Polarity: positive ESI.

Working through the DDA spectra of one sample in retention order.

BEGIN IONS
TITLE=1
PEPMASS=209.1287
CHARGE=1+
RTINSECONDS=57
70.065 9 C4H8N+
72.081 7 C4H10N+
96.044 92 C5H6NO+
111.092 8 C6H11N2+ (C5H6O2 lost)
114.092 6 C6H12NO+ (C5H5NO lost)
162.055 24
163.058 19
164.071 6 C9H10NO2+ (C2H7N lost)
192.102 11 C11H14NO2+ (NH3 lost)
209.129 100 precursor
END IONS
The ion is C11H17N2O2+. Estimated probability 0.98.

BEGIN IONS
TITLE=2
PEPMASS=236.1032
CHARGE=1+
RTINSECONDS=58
90.977 21
120.081 31 C8H10N+
142.050 19 C6H8NO3+ (C5H6N2 lost)
166.086 34 C9H12NO2+ (C2H2N2O lost)
172.076 19
192.066 35 C10H10NO3+ (CH4N2 lost)
200.071 19
218.081 22
218.093 69 C11H12N3O2+ (H2O lost)
236.103 100 precursor
END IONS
The ion is C11H14N3O3+. Estimated probability 0.97.
Chance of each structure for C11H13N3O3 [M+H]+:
  17% 4-[(2-oxo-1,3-dihydrobenzimidazol-5-yl)amino]butanoic acid, O=C(O)CCCNc1ccc2[nH]c(=O)[nH]c2c1
  83% other

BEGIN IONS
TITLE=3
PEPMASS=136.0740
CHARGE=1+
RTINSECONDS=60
55.935 22
79.055 12 C6H7+ (C2H3NO lost)
81.070 16 C6H9+ (C2HNO lost)
91.054 100 C7H7+ (CH3NO lost)
109.065 13 C7H9O+ (HCN lost)
110.060 22 C6H8NO+ (C2H2 lost)
114.971 12
118.065 16 C8H8N+ (H2O lost)
128.951 23
136.076 57 precursor
END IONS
The ion is C8H10NO+. Estimated probability 0.92.

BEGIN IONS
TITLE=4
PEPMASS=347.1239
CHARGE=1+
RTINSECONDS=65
102.091 15 C5H12NO+
139.087 8 C7H11N2O+
163.039 12 C9H7O3+
167.082 100 C8H11N2O2+
168.085 7
256.097 11 C15H14NO3+ (C2H5NO3 lost)
273.123 36 C15H17N2O3+ (C2H2O3 lost)
274.127 9
301.118 9 C16H17N2O4+ (CH2O2 lost)
347.123 19 precursor
END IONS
C17H19N2O6+; most likely C17H18N2O6 as [M+H]+. No structure assigned. Estimated probability 0.95.

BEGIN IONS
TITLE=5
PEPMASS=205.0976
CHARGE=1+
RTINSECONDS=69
118.065 6 C8H8N+ (C3H5NO2 lost)
125.060 9
144.081 8 C10H10N+ (CH3NO2 lost)
146.060 63 C9H8NO+ (C2H5NO lost)
147.063 7
159.092 6 C10H11N2+ (CH2O2 lost)
171.065 5
188.071 100 C11H10NO2+ (NH3 lost)
189.074 14
205.098 9 precursor
END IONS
Formula C11H12N2O2, ion [M+H]+. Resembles Tryptophan (NC(Cc1c[nH]c2ccccc12)C(=O)O) but not peak for peak; possibly an isomer. Could also be O=C(O)CNCc1c[nH]c2ccccc12. (Organoheterocyclic compounds / Indoles and derivatives)

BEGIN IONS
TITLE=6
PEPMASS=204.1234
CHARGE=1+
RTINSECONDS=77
81.070 13 C6H9+
83.086 18 C6H11+
109.065 28 C7H9O+ (C2H9NO3 lost)
126.092 100 C7H12NO+ (C2H6O3 lost)
127.076 14 C7H11O2+ (C2H7NO2 lost)
146.060 16
154.086 38 C8H12NO2+ (CH6O2 lost)
169.086 15 C9H13O3+ (H2O + NH3 lost)
172.097 15 C8H14NO3+ (CH4O lost)
188.071 30
END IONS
The ion is C9H18NO4+. Estimated probability 0.97.

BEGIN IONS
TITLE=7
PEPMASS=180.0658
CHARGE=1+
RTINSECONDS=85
106.065 14 C7H8N+ (C2H2O3 lost)
108.044 100 C6H6NO+ (C3H4O2 lost)
111.969 84
129.979 26
134.060 34 C8H8NO+ (CH2O2 lost)
137.108 14
139.964 22
152.071 56 C8H10NO2+ (CO lost)
157.974 15
180.066 13 precursor
END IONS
The ion is C9H10NO3+. Estimated probability 0.98.
Chance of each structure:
  9% 2-[2-formyl-5-(hydroxymethyl)pyrrol-1-yl]propanoic acid, CC(C(=O)O)n1c(C=O)ccc1CO as [M+H-H2O]+ (in silico)
  8% CC1C(=O)OCc2ccc(C=O)n21 as [M+H]+
  83% other

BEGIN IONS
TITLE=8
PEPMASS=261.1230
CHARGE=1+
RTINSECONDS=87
70.065 90 C4H8N+
107.049 22 C7H7O+
120.081 9
136.076 68 C8H10NO+
137.080 8
147.044 9 C9H7O2+
149.024 8
155.081 15 C7H11N2O2+
233.129 12 C13H17N2O2+ (CO lost)
261.123 100 precursor
END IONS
[M+H]+ of C14H16N2O3. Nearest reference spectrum cyclo(tyrosyl-prolyl), O=C1C(Cc2ccc(O)cc2)N=C(O)C2CCCN12; the fit is partial, so an isomer is as likely. Compound class: Organic acids and derivatives > Carboxylic acids and derivatives.

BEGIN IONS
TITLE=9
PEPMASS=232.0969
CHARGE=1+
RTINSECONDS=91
74.060 6 C3H8NO+
86.096 3
102.055 34 C4H8NO2+
130.050 3 C5H8NO3+
141.018 6
146.060 9 C9H8NO+ (C4H6O2 lost)
164.930 6
188.071 31 C11H10NO2+ (C2H4O lost)
208.955 5
232.097 100 precursor
END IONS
The ion is C13H14NO3+. Estimated probability 0.93.

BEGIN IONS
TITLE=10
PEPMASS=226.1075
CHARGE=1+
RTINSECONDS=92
90.977 83
101.060 13 C5H9O2+
126.055 35 C6H8NO2+
163.941 13
164.071 20 C9H10NO2+ (C2H6O2 lost)
190.087 16 C11H12NO2+ (2 H2O lost)
208.097 100 C11H14NO3+ (H2O lost)
209.101 14
210.077 13 C10H12NO4+ (CH4 lost)
210.113 24
END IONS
C11H16NO4+; most likely C11H15NO4 as [M+H]+. No structure assigned. Estimated probability 0.94.

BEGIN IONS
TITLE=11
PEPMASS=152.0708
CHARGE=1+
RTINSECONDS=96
100.024 6
101.025 5
102.022 6
110.060 100 C6H8NO+ (C2H2O lost)
111.064 8
111.081 3
128.020 14
129.020 10
130.017 15
152.071 9 precursor
END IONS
Acetaminophen, CC(=O)Nc1ccc(O)cc1; C8H9NO2, [M+H]+. No standard was run. Class: Phenols. Estimated probability 0.93.
Chance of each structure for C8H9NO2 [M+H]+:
  93% Acetaminophen, CC(=O)Nc1ccc(O)cc1
  7% other

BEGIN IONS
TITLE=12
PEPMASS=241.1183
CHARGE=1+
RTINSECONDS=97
84.081 33 C5H10N+
86.097 14 C5H12N+
130.087 15 C6H12NO2+
134.097 100 C9H12N+
135.100 12
197.129 67 C10H17N2O2+ (CO2 lost)
198.113 14 C10H16NO3+ (HNCO lost)
198.133 11
224.092 17 C11H14NO4+ (NH3 lost)
241.118 14 precursor
END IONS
C11H17N2O4+; most likely C11H16N2O4 as [M+H]+. No structure assigned. Class: Carboxylic acids and derivatives. Estimated probability 0.88.
Chance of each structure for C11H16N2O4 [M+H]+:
  12% NC(CCCCn1cccc1C(=O)O)C(=O)O (in silico)
  88% other

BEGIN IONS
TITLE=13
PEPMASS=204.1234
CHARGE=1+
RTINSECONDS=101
83.086 24 C6H11+
90.977 36
109.065 68 C7H9O+ (C2H9NO3 lost)
126.092 100 C7H12NO+ (C2H6O3 lost)
127.076 32 C7H11O2+ (C2H7NO2 lost)
154.086 34 C8H12NO2+ (CH6O2 lost)
155.070 37 C8H11O3+ (CH7NO lost)
163.940 21
169.086 27 C9H13O3+ (H2O + NH3 lost)
172.097 29 C8H14NO3+ (CH4O lost)
END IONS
The ion is C9H18NO4+. Estimated probability 0.99.

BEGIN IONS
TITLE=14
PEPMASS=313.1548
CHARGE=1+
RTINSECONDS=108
70.065 5 C4H8N+
72.081 5 C4H10N+
120.081 14 C8H10N+
121.089 16 C8H11N+•
148.076 5 C9H10NO+
149.060 4 C9H9O2+
156.102 7 C8H14NO2+
166.086 43 C9H12NO2+
267.149 13 C17H19N2O+ (CH2O2 lost)
313.155 100 precursor
END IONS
C18H21N2O3+; most likely C18H20N2O3 as [M+H]+. No structure assigned. Estimated probability 0.93.
Chance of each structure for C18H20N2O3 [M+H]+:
  14% Phe-Phe, NC(Cc1ccccc1)C(=O)NC(Cc1ccccc1)C(=O)O
  86% other

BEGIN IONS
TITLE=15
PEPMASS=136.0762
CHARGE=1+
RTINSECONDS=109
55.935 9
67.055 4
81.070 7 C6H9+ (C2HNO lost)
91.054 100 C7H7+ (CH3NO lost)
93.070 5 C7H9+ (HNCO lost)
94.065 4 C6H8N+ (C2H2O lost)
107.086 4
118.065 7 C8H8N+ (H2O lost)
128.951 11
136.076 43 precursor
END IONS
The ion is C8H10NO+. Estimated probability 1.00.

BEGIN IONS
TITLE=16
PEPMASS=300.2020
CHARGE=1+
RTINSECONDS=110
81.034 7 C5H5O+
86.096 5
89.060 100 C4H9O2+ (piece *CCOCCO)
133.086 58 C6H13O3+ (piece *CCOCCOCCO)
144.081 5
177.112 13
195.123 4 C8H19O5+ (piece *OCCOCCOCCOCCO)
197.129 11
283.175 43 C12H27O7+ (NH3 lost)
284.179 5
END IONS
Hexaethylene glycol, OCCOCCOCCOCCOCCOCCO; C12H26O7, [M+NH4]+. No standard was run. Class: Organooxygen compounds. Estimated probability 0.92.
Chance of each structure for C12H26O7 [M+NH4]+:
  92% Hexaethylene glycol, OCCOCCOCCOCCOCCOCCO
  8% other

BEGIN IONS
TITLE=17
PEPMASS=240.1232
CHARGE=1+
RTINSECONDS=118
70.065 20 C4H8N+
120.081 100 C8H10N+
134.097 22 C9H12N+
148.076 21 C9H10NO+ (C3H8O3 lost)
162.091 24 C10H12NO+ (C2H6O3 lost)
176.107 45 C11H14NO+ (CH2O2 + H2O lost)
182.045 29 C8H8NO4+ (C4H10 lost)
212.128 20 C11H18NO3+ (CO lost)
222.113 28 C12H16NO3+ (H2O lost)
240.123 34 precursor
END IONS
C12H18NO4+; most likely C12H17NO4 as [M+H]+. No structure assigned. Estimated probability 0.94.
Chance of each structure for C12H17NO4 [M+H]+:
  5% CC(NC(Cc1ccccc1)C(=O)O)C(O)O
  5% CC1C(=O)OC2CCCN3C(=O)CC(O)C3C21
  4% 1-(5-carboxypentyl)pyrraline, O=Cc1ccc(CO)n1CCCCCC(=O)O
  86% other

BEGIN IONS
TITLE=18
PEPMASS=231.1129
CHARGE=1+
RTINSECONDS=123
130.065 16 C9H8N+ indolylmethyl (quinolinium)
144.081 6 C10H10N+ (C3H5NO2 lost)
146.060 12 C9H8NO+ (C4H7NO lost)
154.065 6 C11H8N+ (C2H7NO2 lost)
158.097 100 C11H12N+ (C2H3NO2 lost)
159.100 12
168.081 16 C12H10N+ (CH5NO2 lost)
188.071 29 C11H10NO2+ (C2H5N lost)
214.087 28 C13H12NO2+ (NH3 lost)
231.113 17 precursor
END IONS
[M+H]+, C13H14N2O2, c12ccccc1c1c([nH]2)C(C)NC(C(=O)O)C1, Tetrahydroharman-3-carboxylic acid [level 2]. Class: Harmala alkaloids.

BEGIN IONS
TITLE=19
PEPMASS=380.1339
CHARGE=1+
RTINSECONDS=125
111.044 5 C6H7O2+
139.039 81 C7H7O3+
140.042 7
163.039 9 C9H7O3+
165.055 6 C9H9O3+
181.050 100 C9H9O4+
182.053 12
191.071 3
234.123 7
235.060 3
END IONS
C18H22NO8+; most likely C18H18O8 as [M+NH4]+. No structure assigned. Estimated probability 0.98.

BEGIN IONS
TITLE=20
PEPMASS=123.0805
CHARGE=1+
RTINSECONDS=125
56.965 16
67.055 4 C5H7+ (C3H4O lost)
70.013 23
79.018 91 C5H3O+ (C3H8 lost)
88.023 46
95.049 13 C6H7O+ (C2H4 lost)
95.086 6 C7H11+ (CO lost)
96.044 6
100.024 10
123.081 100 precursor
END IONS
C8H11O+; most likely C8H10O as [M+H]+. No structure assigned. Estimated probability 0.97.
